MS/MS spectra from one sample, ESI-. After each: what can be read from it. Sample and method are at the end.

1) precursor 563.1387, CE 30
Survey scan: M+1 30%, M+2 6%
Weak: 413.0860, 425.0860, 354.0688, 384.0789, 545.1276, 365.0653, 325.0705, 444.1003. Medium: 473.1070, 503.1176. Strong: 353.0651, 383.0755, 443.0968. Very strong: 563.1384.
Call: [M-H]- of Isoschaftoside (C26H28O14); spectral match. O=c1cc(-c2ccc(O)cc2)oc2c(C3OC(CO)C(O)C(O)C3O)c(O)c(C3OCC(O)C(O)C3O)c(O)c12 Could also be Schaftoside (O=c1cc(-c2ccc(O)cc2)oc2c(C3OCC(O)C(O)C3O)c(O)c(C3OC(CO)C(O)C(O)C3O)c(O)c12). Eluted at 2.8 min.
Fragment ions: 325.0705 C18H13O6-; 353.0651 C19H13O7-; 365.0653 C20H13O7- (loss of C6H14O7); 383.0755 C20H15O8- (loss of C6H12O6); 413.0860 C21H17O9- (loss of C5H10O5); 425.0860 C22H17O9- (loss of C4H10O5); 443.0968 C22H19O10- (loss of C4H8O4); 473.1070 C23H21O11- (loss of C3H6O3); 503.1176 C24H23O12- (loss of C2H4O2); 545.1276 C26H25O13- (loss of H2O); 563.1384 precursor

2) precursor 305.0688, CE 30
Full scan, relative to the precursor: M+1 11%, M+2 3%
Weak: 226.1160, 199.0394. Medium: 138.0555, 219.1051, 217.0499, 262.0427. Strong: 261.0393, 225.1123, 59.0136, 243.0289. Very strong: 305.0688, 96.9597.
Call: C12H17O7S-; most likely C12H18O7S as [M-H]-. No structure assigned. Eluted at 2.8 min.
Fragment ions: 59.0136 C2H3O2-; 96.9597 HO4S-; 199.0394 C12H7O3- (loss of H10O4S); 217.0499 C12H9O4- (loss of H8O3S); 225.1123 C12H17O4- (loss of SO3); 305.0688 precursor

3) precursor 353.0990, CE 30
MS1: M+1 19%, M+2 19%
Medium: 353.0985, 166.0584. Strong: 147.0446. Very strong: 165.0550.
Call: No annotation. Eluted at 2.8 min.

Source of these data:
Species: Medicago sativa (alfalfa silage)
Mass spectrometer: Thermo Orbitrap Exploris 120
Preparation in this study: Freeze-dried silage extracted with methanol:acetonitrile:water (2:2:1) with internal standards, sonicated. Kinetex C18 UPLC, Orbitrap Exploris 120, positive and negative ESI, data-dependent MS/MS.
Study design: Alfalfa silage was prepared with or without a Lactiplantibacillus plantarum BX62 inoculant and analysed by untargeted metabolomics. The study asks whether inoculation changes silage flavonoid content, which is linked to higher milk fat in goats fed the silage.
Sample metadata: material: alfalfa silage; treatment: no inoculation (water spray control); method: negative mode; chromatography: Reversed phase; Phenomenex Kinetex HILIC (50 x 2.1 mm, 2.6 μm)
Study: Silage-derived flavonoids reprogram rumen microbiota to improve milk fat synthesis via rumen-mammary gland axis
